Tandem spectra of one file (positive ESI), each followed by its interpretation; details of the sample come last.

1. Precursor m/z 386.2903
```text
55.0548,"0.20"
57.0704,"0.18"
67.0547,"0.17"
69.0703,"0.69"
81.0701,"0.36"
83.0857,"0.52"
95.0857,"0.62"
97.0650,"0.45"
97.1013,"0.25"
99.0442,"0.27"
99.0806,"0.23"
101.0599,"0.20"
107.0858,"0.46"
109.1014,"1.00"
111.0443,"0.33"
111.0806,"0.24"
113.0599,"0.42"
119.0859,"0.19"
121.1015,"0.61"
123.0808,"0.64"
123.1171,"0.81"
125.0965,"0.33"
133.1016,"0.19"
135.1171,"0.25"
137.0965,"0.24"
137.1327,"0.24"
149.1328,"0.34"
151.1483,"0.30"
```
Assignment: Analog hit: a known compound | CCCCCCCCCCCCCCC(=O)NC(CCC(=O)O)C(=O)O | [M+H]+ | delta +14.0157 | +CH2. Ion C21H40NO5+, neutral C21H39NO5. The formula is firmer than the structure. Retention time: 5.3 min.
Peak assignments: 67.0547: C5H7+ | 69.0703: C5H9+ | 81.0701: C6H9+ | 83.0857: C6H11+ | 95.0857: C7H11+ | 97.0650: C6H9O+ | 97.1013: C7H13+ | 99.0442: C5H7O2+ | 99.0806: C6H11O+ | 107.0858: C8H11+ | 109.1014: C8H13+ | 111.0443: C6H7O2+ | 111.0806: C7H11O+ | 113.0599: C6H9O2+ | 119.0859: C9H11+ | 123.1171: C9H15+ | 133.1016: C10H13+ | 135.1171: C10H15+ | 137.1327: C10H17+ | 149.1328: C11H17+ | 151.1483: C11H19+

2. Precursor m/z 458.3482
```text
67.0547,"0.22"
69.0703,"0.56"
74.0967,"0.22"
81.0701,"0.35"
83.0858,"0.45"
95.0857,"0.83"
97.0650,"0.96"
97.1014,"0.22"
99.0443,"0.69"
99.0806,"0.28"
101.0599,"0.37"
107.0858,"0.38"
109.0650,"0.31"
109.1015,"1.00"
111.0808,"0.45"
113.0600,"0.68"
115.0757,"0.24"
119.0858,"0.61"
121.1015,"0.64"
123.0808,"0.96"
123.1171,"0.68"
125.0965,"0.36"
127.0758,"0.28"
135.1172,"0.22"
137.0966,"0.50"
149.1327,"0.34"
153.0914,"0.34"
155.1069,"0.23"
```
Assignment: Composition C25H48NO6+; not identified further. Retention time: 5.3 min.
Peak assignments: 67.0547: C5H7+ | 69.0703: C5H9+ | 81.0701: C6H9+ | 83.0858: C6H11+ | 95.0857: C7H11+ | 97.0650: C6H9O+ | 97.1014: C7H13+ | 99.0443: C5H7O2+ | 99.0806: C6H11O+ | 101.0599: C5H9O2+ | 107.0858: C8H11+ | 109.0650: C7H9O+ | 109.1015: C8H13+ | 111.0808: C7H11O+ | 113.0600: C6H9O2+ | 115.0757: C6H11O2+ | 119.0858: C9H11+ | 123.1171: C9H15+ | 127.0758: C7H11O2+ | 135.1172: C10H15+ | 149.1327: C11H17+ | 153.0914: C9H13O2+ | 155.1069: C9H15O2+

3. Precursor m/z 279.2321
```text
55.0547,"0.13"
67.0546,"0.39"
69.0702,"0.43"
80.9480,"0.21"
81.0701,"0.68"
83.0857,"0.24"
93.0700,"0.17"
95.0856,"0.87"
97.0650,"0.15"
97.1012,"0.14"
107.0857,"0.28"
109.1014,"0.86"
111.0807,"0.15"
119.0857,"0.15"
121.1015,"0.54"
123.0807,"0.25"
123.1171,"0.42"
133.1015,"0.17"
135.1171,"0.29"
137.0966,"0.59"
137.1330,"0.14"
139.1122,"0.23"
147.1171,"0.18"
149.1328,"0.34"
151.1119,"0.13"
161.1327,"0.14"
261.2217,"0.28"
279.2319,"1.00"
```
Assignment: Level 3: C18H30O2 | [M+H]+ | FA 18:3 or isomer. Belongs to fatty acid. Retention time: 5.3 min.
Peak assignments: 55.0547: C4H7+ | 67.0546: C5H7+ | 69.0702: C5H9+ | 81.0701: C6H9+ | 83.0857: C6H11+ | 93.0700: C7H9+ | 95.0856: C7H11+ | 97.0650: C6H9O+ | 97.1012: C7H13+ | 107.0857: C8H11+ | 109.1014: C8H13+ | 119.0857: C9H11+ | 123.1171: C9H15+ | 133.1015: C10H13+ | 135.1171: C10H15+ | 137.1330: C10H17+ | 147.1171: C11H15+ | 149.1328: C11H17+ | 161.1327: C12H17+ | 261.2217: C18H29O+ loss of H2O | 279.2319: C18H31O2+ (precursor)

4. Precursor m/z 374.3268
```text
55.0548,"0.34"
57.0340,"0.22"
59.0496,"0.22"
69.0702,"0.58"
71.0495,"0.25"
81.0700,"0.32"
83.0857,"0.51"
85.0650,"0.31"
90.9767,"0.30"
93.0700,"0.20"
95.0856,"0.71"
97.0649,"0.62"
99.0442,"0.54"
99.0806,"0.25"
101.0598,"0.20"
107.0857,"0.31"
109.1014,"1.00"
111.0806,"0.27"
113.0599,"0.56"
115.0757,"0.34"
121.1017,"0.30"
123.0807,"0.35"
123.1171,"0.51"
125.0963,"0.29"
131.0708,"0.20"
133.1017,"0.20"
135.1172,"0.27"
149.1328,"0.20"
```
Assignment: Likely formula C21H40O4 ([M+NH4]+, ion C21H44NO4+). Retention time: 5.3 min.
Peak assignments: 55.0548: C4H7+ | 57.0340: C3H5O+ | 59.0496: C3H7O+ | 69.0702: C5H9+ | 71.0495: C4H7O+ | 81.0700: C6H9+ | 83.0857: C6H11+ | 85.0650: C5H9O+ | 93.0700: C7H9+ | 95.0856: C7H11+ | 97.0649: C6H9O+ | 99.0442: C5H7O2+ | 99.0806: C6H11O+ | 101.0598: C5H9O2+ | 107.0857: C8H11+ | 109.1014: C8H13+ | 111.0806: C7H11O+ | 113.0599: C6H9O2+ | 115.0757: C6H11O2+ | 123.1171: C9H15+ | 131.0708: C6H11O3+ | 133.1017: C10H13+ | 135.1172: C10H15+ | 149.1328: C11H17+

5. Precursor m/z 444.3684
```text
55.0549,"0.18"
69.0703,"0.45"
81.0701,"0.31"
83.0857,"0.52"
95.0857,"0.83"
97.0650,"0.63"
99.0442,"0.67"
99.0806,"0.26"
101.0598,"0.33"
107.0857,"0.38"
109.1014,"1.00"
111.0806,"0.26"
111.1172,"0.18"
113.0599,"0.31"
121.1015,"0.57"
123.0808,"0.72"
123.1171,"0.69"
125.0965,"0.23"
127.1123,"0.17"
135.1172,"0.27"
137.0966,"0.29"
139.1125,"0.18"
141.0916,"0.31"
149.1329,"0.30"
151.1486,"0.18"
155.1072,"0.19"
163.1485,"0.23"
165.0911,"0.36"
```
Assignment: Composition C25H50NO5+; not identified further. Retention time: 5.3 min.
Peak assignments: 55.0549: C4H7+ | 69.0703: C5H9+ | 81.0701: C6H9+ | 83.0857: C6H11+ | 95.0857: C7H11+ | 97.0650: C6H9O+ | 99.0442: C5H7O2+ | 99.0806: C6H11O+ | 101.0598: C5H9O2+ | 107.0857: C8H11+ | 109.1014: C8H13+ | 111.0806: C7H11O+ | 111.1172: C8H15+ | 113.0599: C6H9O2+ | 123.1171: C9H15+ | 127.1123: C8H15O+ | 135.1172: C10H15+ | 139.1125: C9H15O+ | 141.0916: C8H13O2+ | 149.1329: C11H17+ | 151.1486: C11H19+ | 155.1072: C9H15O2+ | 163.1485: C12H19+ | 165.0911: C10H13O2+

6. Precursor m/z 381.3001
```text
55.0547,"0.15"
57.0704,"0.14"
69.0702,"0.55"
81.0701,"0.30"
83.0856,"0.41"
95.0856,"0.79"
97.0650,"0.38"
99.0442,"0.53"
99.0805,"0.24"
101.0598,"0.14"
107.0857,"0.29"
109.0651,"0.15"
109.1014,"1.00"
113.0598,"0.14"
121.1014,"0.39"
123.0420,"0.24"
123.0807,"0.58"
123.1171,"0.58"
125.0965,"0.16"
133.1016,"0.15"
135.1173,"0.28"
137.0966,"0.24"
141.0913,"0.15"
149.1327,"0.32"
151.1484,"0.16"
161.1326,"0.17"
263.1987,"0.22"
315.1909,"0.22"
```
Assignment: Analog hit: MG 18:1 | [M+H-H2O]+ | delta +42.0106 | +C2H2O. Ion formula C23H41O4+. Treat the relationship as a lead only. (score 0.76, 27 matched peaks). Retention time: 5.3 min.
Peak assignments: 55.0547: C4H7+ | 57.0704: C4H9+ | 69.0702: C5H9+ | 81.0701: C6H9+ | 83.0856: C6H11+ | 95.0856: C7H11+ | 97.0650: C6H9O+ | 99.0442: C5H7O2+ | 99.0805: C6H11O+ | 107.0857: C8H11+ | 109.0651: C7H9O+ | 109.1014: C8H13+ | 113.0598: C6H9O2+ | 123.1171: C9H15+ | 133.1016: C10H13+ | 135.1173: C10H15+ | 141.0913: C8H13O2+ | 149.1327: C11H17+ | 151.1484: C11H19+

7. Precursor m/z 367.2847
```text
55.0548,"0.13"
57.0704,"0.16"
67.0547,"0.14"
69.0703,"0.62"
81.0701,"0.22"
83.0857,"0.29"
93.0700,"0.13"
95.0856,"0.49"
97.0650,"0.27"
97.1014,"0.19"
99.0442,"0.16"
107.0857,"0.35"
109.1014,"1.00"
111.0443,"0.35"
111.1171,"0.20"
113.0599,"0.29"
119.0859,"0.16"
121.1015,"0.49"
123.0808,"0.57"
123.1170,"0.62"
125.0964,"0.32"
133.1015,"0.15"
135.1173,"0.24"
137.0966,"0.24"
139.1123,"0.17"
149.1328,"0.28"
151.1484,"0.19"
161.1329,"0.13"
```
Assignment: Composition C22H39O4+; not identified further. Retention time: 5.4 min.
Peak assignments: 55.0548: C4H7+ | 57.0704: C4H9+ | 67.0547: C5H7+ | 69.0703: C5H9+ | 81.0701: C6H9+ | 83.0857: C6H11+ | 93.0700: C7H9+ | 95.0856: C7H11+ | 97.0650: C6H9O+ | 97.1014: C7H13+ | 99.0442: C5H7O2+ | 107.0857: C8H11+ | 109.1014: C8H13+ | 111.0443: C6H7O2+ | 111.1171: C8H15+ | 113.0599: C6H9O2+ | 119.0859: C9H11+ | 123.1170: C9H15+ | 133.1015: C10H13+ | 135.1173: C10H15+ | 139.1123: C9H15O+ | 149.1328: C11H17+ | 151.1484: C11H19+ | 161.1329: C12H17+

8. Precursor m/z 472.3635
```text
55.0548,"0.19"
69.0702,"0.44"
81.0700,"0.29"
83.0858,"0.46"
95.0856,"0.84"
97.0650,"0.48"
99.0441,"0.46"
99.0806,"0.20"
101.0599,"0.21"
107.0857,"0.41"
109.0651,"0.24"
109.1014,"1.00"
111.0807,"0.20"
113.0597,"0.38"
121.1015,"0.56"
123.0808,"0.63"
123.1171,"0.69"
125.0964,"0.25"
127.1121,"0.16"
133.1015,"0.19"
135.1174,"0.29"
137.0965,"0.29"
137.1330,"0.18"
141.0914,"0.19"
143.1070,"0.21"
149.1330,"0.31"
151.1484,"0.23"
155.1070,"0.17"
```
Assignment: Composition C26H50NO6+; not identified further. Retention time: 5.5 min.
Peak assignments: 55.0548: C4H7+ | 69.0702: C5H9+ | 81.0700: C6H9+ | 83.0858: C6H11+ | 95.0856: C7H11+ | 97.0650: C6H9O+ | 99.0441: C5H7O2+ | 99.0806: C6H11O+ | 101.0599: C5H9O2+ | 107.0857: C8H11+ | 109.0651: C7H9O+ | 109.1014: C8H13+ | 111.0807: C7H11O+ | 113.0597: C6H9O2+ | 123.1171: C9H15+ | 127.1121: C8H15O+ | 133.1015: C10H13+ | 135.1174: C10H15+ | 137.1330: C10H17+ | 141.0914: C8H13O2+ | 143.1070: C8H15O2+ | 149.1330: C11H17+ | 151.1484: C11H19+ | 155.1070: C9H15O2+

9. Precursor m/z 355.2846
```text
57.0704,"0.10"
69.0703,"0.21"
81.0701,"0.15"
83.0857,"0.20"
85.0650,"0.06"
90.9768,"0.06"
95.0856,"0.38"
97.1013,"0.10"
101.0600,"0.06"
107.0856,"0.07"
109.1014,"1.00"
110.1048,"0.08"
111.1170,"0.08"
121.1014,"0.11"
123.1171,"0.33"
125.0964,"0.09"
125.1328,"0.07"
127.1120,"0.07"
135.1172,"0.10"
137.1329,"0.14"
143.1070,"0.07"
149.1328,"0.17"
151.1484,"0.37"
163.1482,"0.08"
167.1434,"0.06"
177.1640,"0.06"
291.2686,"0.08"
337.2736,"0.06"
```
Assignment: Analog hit: MG 16:1 | [M+H-H2O]+ | delta +44.0262 | +C2H4O. Ion formula C21H39O4+. The formula is firmer than the structure. Retention time: 5.6 min.
Peak assignments: 57.0704: C4H9+ | 69.0703: C5H9+ | 81.0701: C6H9+ | 83.0857: C6H11+ | 85.0650: C5H9O+ | 95.0856: C7H11+ | 97.1013: C7H13+ | 101.0600: C5H9O2+ | 107.0856: C8H11+ | 109.1014: C8H13+ | 111.1170: C8H15+ | 123.1171: C9H15+ | 125.1328: C9H17+ | 127.1120: C8H15O+ | 135.1172: C10H15+ | 137.1329: C10H17+ | 143.1070: C8H15O2+ | 149.1328: C11H17+ | 151.1484: C11H19+ | 163.1482: C12H19+ | 167.1434: C11H19O+ | 177.1640: C13H21+

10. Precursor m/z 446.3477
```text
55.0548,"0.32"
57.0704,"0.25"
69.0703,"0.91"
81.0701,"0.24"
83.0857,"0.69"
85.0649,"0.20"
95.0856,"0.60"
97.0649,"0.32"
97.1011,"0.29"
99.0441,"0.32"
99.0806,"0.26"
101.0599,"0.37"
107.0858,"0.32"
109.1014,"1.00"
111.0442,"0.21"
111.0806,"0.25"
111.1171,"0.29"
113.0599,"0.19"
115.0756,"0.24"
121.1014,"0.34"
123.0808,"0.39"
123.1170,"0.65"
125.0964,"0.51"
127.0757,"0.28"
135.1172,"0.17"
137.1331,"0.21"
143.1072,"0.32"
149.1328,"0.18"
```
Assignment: Likely formula C24H44O6 ([M+NH4]+, ion C24H48NO6+). Retention time: 5.6 min.
Peak assignments: 55.0548: C4H7+ | 57.0704: C4H9+ | 69.0703: C5H9+ | 81.0701: C6H9+ | 83.0857: C6H11+ | 85.0649: C5H9O+ | 95.0856: C7H11+ | 97.0649: C6H9O+ | 97.1011: C7H13+ | 99.0441: C5H7O2+ | 99.0806: C6H11O+ | 101.0599: C5H9O2+ | 107.0858: C8H11+ | 109.1014: C8H13+ | 111.0442: C6H7O2+ | 111.0806: C7H11O+ | 111.1171: C8H15+ | 113.0599: C6H9O2+ | 115.0756: C6H11O2+ | 123.1170: C9H15+ | 127.0757: C7H11O2+ | 135.1172: C10H15+ | 137.1331: C10H17+ | 143.1072: C8H15O2+ | 149.1328: C11H17+

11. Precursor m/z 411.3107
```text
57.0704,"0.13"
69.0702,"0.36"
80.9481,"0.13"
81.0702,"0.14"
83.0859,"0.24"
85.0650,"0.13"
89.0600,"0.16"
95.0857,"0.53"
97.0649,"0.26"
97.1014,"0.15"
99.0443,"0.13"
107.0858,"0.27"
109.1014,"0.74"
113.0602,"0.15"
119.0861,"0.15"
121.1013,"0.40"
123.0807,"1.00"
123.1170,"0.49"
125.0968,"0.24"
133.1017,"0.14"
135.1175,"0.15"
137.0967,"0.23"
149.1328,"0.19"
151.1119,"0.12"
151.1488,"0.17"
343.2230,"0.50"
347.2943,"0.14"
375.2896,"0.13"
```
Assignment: Likely formula C24H42O5 ([M+H]+, ion C24H43O5+). Retention time: 5.6 min.
Peak assignments: 57.0704: C4H9+ | 69.0702: C5H9+ | 81.0702: C6H9+ | 83.0859: C6H11+ | 85.0650: C5H9O+ | 95.0857: C7H11+ | 97.0649: C6H9O+ | 97.1014: C7H13+ | 99.0443: C5H7O2+ | 107.0858: C8H11+ | 109.1014: C8H13+ | 113.0602: C6H9O2+ | 119.0861: C9H11+ | 123.1170: C9H15+ | 133.1017: C10H13+ | 135.1175: C10H15+ | 149.1328: C11H17+ | 151.1119: C10H15O+ | 151.1488: C11H19+ | 347.2943: C23H39O2+ loss of CH2O2 + H2O | 375.2896: C24H39O3+ loss of 2 H2O

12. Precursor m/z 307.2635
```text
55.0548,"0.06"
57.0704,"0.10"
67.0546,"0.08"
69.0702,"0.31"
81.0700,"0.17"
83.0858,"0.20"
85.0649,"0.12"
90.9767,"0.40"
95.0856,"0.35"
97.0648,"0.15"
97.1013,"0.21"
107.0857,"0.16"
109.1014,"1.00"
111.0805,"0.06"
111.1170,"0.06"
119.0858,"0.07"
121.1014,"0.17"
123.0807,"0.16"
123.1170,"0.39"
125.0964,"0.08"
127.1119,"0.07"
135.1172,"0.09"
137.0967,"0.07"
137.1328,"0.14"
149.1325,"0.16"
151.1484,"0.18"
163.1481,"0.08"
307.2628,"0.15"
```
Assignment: Composition C20H35O2+; not identified further. Retention time: 5.6 min.
Peak assignments: 55.0548: C4H7+ | 57.0704: C4H9+ | 67.0546: C5H7+ | 69.0702: C5H9+ | 81.0700: C6H9+ | 83.0858: C6H11+ | 85.0649: C5H9O+ | 95.0856: C7H11+ | 97.0648: C6H9O+ | 97.1013: C7H13+ | 107.0857: C8H11+ | 109.1014: C8H13+ | 111.0805: C7H11O+ | 111.1170: C8H15+ | 119.0858: C9H11+ | 123.1170: C9H15+ | 127.1119: C8H15O+ | 135.1172: C10H15+ | 137.1328: C10H17+ | 149.1325: C11H17+ | 151.1484: C11H19+ | 163.1481: C12H19+ | 307.2628: C20H35O2+ (precursor)

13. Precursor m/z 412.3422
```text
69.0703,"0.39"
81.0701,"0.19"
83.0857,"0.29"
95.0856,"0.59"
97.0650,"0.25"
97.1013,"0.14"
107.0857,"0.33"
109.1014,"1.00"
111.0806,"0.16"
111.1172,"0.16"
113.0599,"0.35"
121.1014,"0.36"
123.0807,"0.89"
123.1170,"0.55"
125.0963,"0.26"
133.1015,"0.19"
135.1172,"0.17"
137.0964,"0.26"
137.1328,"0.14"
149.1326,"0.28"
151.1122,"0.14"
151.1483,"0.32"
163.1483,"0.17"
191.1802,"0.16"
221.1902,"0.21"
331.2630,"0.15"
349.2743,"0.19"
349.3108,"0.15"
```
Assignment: Composition C24H46NO4+; not identified further. Class: Prenol lipids. Retention time: 5.7 min.
Peak assignments: 69.0703: C5H9+ | 81.0701: C6H9+ | 83.0857: C6H11+ | 95.0856: C7H11+ | 97.0650: C6H9O+ | 97.1013: C7H13+ | 107.0857: C8H11+ | 109.1014: C8H13+ | 111.0806: C7H11O+ | 111.1172: C8H15+ | 113.0599: C6H9O2+ | 123.1170: C9H15+ | 133.1015: C10H13+ | 135.1172: C10H15+ | 137.1328: C10H17+ | 149.1326: C11H17+ | 151.1122: C10H15O+ | 151.1483: C11H19+ | 163.1483: C12H19+ | 191.1802: C14H23+ | 221.1902: C15H25O+ | 331.2630: C22H35O2+ loss of C2H11NO2 | 349.2743: C22H37O3+ loss of C2H9NO | 349.3108: C23H41O2+ loss of CH5NO2

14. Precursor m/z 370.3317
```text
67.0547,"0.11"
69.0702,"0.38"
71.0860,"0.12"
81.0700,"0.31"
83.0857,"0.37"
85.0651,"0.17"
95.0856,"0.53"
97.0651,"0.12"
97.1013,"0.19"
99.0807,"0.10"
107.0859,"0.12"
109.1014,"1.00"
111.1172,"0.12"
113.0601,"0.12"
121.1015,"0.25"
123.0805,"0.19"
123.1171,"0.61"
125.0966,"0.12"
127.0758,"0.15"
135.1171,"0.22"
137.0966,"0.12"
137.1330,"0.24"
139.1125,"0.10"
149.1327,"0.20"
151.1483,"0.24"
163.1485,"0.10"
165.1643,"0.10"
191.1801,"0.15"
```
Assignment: Likely formula C22H40O3 ([M+NH4]+, ion C22H44NO3+). Retention time: 5.7 min.
Peak assignments: 67.0547: C5H7+ | 69.0702: C5H9+ | 71.0860: C5H11+ | 81.0700: C6H9+ | 83.0857: C6H11+ | 85.0651: C5H9O+ | 95.0856: C7H11+ | 97.0651: C6H9O+ | 97.1013: C7H13+ | 99.0807: C6H11O+ | 107.0859: C8H11+ | 109.1014: C8H13+ | 111.1172: C8H15+ | 113.0601: C6H9O2+ | 123.1171: C9H15+ | 127.0758: C7H11O2+ | 135.1171: C10H15+ | 137.1330: C10H17+ | 139.1125: C9H15O+ | 149.1327: C11H17+ | 151.1483: C11H19+ | 163.1485: C12H19+ | 165.1643: C12H21+ | 191.1801: C14H23+

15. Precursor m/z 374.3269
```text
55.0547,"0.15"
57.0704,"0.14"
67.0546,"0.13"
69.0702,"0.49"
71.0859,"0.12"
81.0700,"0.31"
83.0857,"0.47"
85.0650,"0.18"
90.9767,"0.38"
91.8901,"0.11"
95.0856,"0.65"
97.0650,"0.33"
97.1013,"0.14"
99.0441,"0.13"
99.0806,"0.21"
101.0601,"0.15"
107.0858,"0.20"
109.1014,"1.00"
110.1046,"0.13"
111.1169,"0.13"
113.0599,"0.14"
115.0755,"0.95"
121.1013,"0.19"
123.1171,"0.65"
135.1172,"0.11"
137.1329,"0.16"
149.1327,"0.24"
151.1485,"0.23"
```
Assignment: Likely formula C21H40O4 ([M+NH4]+, ion C21H44NO4+). Retention time: 5.8 min.
Peak assignments: 55.0547: C4H7+ | 57.0704: C4H9+ | 67.0546: C5H7+ | 69.0702: C5H9+ | 71.0859: C5H11+ | 81.0700: C6H9+ | 83.0857: C6H11+ | 85.0650: C5H9O+ | 95.0856: C7H11+ | 97.0650: C6H9O+ | 97.1013: C7H13+ | 99.0441: C5H7O2+ | 99.0806: C6H11O+ | 101.0601: C5H9O2+ | 107.0858: C8H11+ | 109.1014: C8H13+ | 111.1169: C8H15+ | 113.0599: C6H9O2+ | 115.0755: C6H11O2+ | 123.1171: C9H15+ | 135.1172: C10H15+ | 137.1329: C10H17+ | 149.1327: C11H17+ | 151.1485: C11H19+

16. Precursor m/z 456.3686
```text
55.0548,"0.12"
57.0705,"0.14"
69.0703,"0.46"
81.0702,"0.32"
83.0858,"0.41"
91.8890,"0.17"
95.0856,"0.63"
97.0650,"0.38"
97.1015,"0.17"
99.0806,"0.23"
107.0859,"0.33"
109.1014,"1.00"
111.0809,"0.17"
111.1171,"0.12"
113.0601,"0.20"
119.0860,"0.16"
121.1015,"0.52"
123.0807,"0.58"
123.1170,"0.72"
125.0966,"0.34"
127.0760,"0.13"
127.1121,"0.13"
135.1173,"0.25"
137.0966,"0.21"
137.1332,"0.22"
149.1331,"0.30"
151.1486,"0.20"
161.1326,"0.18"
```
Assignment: Composition C26H50NO5+; not identified further. Retention time: 5.8 min.
Peak assignments: 55.0548: C4H7+ | 57.0705: C4H9+ | 69.0703: C5H9+ | 81.0702: C6H9+ | 83.0858: C6H11+ | 95.0856: C7H11+ | 97.0650: C6H9O+ | 97.1015: C7H13+ | 99.0806: C6H11O+ | 107.0859: C8H11+ | 109.1014: C8H13+ | 111.0809: C7H11O+ | 111.1171: C8H15+ | 113.0601: C6H9O2+ | 119.0860: C9H11+ | 123.1170: C9H15+ | 127.0760: C7H11O2+ | 127.1121: C8H15O+ | 135.1173: C10H15+ | 137.1332: C10H17+ | 149.1331: C11H17+ | 151.1486: C11H19+ | 161.1326: C12H17+

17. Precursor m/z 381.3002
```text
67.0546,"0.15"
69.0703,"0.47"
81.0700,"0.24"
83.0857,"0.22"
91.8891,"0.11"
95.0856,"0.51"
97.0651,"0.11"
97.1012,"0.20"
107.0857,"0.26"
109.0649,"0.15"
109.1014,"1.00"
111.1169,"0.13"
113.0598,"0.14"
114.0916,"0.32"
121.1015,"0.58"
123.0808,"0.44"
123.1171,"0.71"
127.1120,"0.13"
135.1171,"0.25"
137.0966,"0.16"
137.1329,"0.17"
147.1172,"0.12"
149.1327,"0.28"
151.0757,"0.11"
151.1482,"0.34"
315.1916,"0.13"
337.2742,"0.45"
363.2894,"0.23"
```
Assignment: Composition C23H41O4+; not identified further. Retention time: 5.8 min.
Peak assignments: 67.0546: C5H7+ | 69.0703: C5H9+ | 81.0700: C6H9+ | 83.0857: C6H11+ | 95.0856: C7H11+ | 97.0651: C6H9O+ | 97.1012: C7H13+ | 107.0857: C8H11+ | 109.0649: C7H9O+ | 109.1014: C8H13+ | 111.1169: C8H15+ | 113.0598: C6H9O2+ | 123.1171: C9H15+ | 127.1120: C8H15O+ | 135.1171: C10H15+ | 137.1329: C10H17+ | 147.1172: C11H15+ | 149.1327: C11H17+ | 151.0757: C9H11O2+ | 151.1482: C11H19+ | 337.2742: C21H37O3+ loss of C2H4O | 363.2894: C23H39O3+ loss of H2O

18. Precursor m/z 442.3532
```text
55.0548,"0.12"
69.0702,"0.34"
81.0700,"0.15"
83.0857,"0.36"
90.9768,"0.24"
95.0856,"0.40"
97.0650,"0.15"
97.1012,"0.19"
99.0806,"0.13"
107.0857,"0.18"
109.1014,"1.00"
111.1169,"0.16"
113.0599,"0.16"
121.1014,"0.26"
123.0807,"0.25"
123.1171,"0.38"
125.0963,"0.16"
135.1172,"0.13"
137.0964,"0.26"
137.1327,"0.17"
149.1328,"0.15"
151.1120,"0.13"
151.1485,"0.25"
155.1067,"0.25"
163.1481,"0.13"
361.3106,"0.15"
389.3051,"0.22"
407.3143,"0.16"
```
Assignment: Likely formula C25H44O5 ([M+NH4]+, ion C25H48NO5+). Retention time: 5.9 min.
Peak assignments: 55.0548: C4H7+ | 69.0702: C5H9+ | 81.0700: C6H9+ | 83.0857: C6H11+ | 95.0856: C7H11+ | 97.0650: C6H9O+ | 97.1012: C7H13+ | 99.0806: C6H11O+ | 107.0857: C8H11+ | 109.1014: C8H13+ | 111.1169: C8H15+ | 113.0599: C6H9O2+ | 123.1171: C9H15+ | 135.1172: C10H15+ | 137.1327: C10H17+ | 149.1328: C11H17+ | 151.1120: C10H15O+ | 151.1485: C11H19+ | 155.1067: C9H15O2+ | 163.1481: C12H19+ | 361.3106: C24H41O2+ loss of CH7NO3 | 389.3051: C25H41O3+ loss of 2 H2O + NH3

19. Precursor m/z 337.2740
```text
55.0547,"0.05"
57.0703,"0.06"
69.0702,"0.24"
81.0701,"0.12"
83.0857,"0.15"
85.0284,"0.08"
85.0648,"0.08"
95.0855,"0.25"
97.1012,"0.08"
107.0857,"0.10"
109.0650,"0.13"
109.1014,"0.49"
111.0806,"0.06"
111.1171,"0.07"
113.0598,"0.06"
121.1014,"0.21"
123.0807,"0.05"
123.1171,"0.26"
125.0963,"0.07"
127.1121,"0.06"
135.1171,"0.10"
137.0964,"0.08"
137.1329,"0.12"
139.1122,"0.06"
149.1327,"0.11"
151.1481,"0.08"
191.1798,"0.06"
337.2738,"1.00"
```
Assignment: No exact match. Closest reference: FA 18:1;O methyl ester ([M+H-H2O]+ 295.2632), shifted by +42.0106 (+C2H2O). That gives C21H37O3+. The scaffold is a hypothesis. Co-elutes with scan 17, which gives this ion as a fragment: possibly formed in the source. Retention time: 5.9 min.
Peak assignments: 55.0547: C4H7+ | 57.0703: C4H9+ | 69.0702: C5H9+ | 81.0701: C6H9+ | 83.0857: C6H11+ | 95.0855: C7H11+ | 97.1012: C7H13+ | 107.0857: C8H11+ | 109.0650: C7H9O+ | 109.1014: C8H13+ | 111.0806: C7H11O+ | 111.1171: C8H15+ | 123.1171: C9H15+ | 127.1121: C8H15O+ | 135.1171: C10H15+ | 137.1329: C10H17+ | 139.1122: C9H15O+ | 149.1327: C11H17+ | 151.1481: C11H19+ | 337.2738: C21H37O3+ (precursor)

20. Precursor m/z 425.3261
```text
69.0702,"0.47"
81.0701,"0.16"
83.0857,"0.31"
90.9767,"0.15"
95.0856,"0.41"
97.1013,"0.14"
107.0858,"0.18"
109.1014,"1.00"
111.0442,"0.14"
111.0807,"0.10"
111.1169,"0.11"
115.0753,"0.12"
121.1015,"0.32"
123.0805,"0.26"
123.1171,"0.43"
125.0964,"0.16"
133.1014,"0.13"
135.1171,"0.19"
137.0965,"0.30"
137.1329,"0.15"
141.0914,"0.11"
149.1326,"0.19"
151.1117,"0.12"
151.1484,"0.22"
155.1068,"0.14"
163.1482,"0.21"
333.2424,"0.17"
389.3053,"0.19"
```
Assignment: Likely formula C25H44O5 ([M+H]+, ion C25H45O5+). Retention time: 5.9 min.
Peak assignments: 69.0702: C5H9+ | 81.0701: C6H9+ | 83.0857: C6H11+ | 95.0856: C7H11+ | 97.1013: C7H13+ | 107.0858: C8H11+ | 109.1014: C8H13+ | 111.0442: C6H7O2+ | 111.0807: C7H11O+ | 111.1169: C8H15+ | 115.0753: C6H11O2+ | 123.1171: C9H15+ | 133.1014: C10H13+ | 135.1171: C10H15+ | 137.1329: C10H17+ | 141.0914: C8H13O2+ | 149.1326: C11H17+ | 151.1117: C10H15O+ | 151.1484: C11H19+ | 155.1068: C9H15O2+ | 163.1482: C12H19+ | 389.3053: C25H41O3+ loss of 2 H2O

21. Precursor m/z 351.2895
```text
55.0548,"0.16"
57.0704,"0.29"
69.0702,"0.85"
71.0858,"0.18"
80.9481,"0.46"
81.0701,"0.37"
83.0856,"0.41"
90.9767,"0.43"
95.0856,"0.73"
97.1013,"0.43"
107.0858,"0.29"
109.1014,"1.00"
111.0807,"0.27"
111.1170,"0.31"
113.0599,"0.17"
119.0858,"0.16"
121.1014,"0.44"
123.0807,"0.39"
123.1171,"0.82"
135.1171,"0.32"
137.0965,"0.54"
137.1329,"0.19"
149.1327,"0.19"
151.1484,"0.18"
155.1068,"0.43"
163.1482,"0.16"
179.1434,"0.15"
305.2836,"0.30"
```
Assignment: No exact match. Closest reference: FA 18:2 ([M+H]+ 281.2475), shifted by +70.0419 (+C4H6O). So [M+H]+ of C22H38O3. Treat the relationship as a lead only. Retention time: 5.9 min.
Peak assignments: 57.0704: C4H9+ | 69.0702: C5H9+ | 71.0858: C5H11+ | 81.0701: C6H9+ | 83.0856: C6H11+ | 95.0856: C7H11+ | 97.1013: C7H13+ | 107.0858: C8H11+ | 109.1014: C8H13+ | 111.0807: C7H11O+ | 111.1170: C8H15+ | 119.0858: C9H11+ | 123.1171: C9H15+ | 135.1171: C10H15+ | 137.1329: C10H17+ | 149.1327: C11H17+ | 151.1484: C11H19+ | 163.1482: C12H19+ | 179.1434: C12H19O+

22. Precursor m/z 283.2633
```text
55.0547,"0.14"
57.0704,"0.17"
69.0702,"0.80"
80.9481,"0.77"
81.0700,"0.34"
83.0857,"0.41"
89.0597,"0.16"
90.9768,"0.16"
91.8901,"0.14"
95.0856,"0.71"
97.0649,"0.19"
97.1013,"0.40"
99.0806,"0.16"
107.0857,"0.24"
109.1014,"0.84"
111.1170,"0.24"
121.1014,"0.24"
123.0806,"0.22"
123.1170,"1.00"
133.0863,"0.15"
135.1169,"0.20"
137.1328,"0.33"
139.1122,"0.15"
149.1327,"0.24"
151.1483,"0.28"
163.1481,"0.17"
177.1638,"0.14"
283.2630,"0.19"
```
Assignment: Likely formula C18H34O2 ([M+H]+, ion C18H35O2+). Retention time: 5.9 min.
Peak assignments: 55.0547: C4H7+ | 57.0704: C4H9+ | 69.0702: C5H9+ | 81.0700: C6H9+ | 83.0857: C6H11+ | 95.0856: C7H11+ | 97.0649: C6H9O+ | 97.1013: C7H13+ | 99.0806: C6H11O+ | 107.0857: C8H11+ | 109.1014: C8H13+ | 111.1170: C8H15+ | 123.1170: C9H15+ | 135.1169: C10H15+ | 137.1328: C10H17+ | 139.1122: C9H15O+ | 149.1327: C11H17+ | 151.1483: C11H19+ | 283.2630: C18H35O2+ (precursor)

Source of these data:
Organism: Mus musculus
Instrument: Q Exactive
Material: feces
Treatment: mono-colonized with Prevotella copri
Title: Mono-Colonized GF Reporter Mice
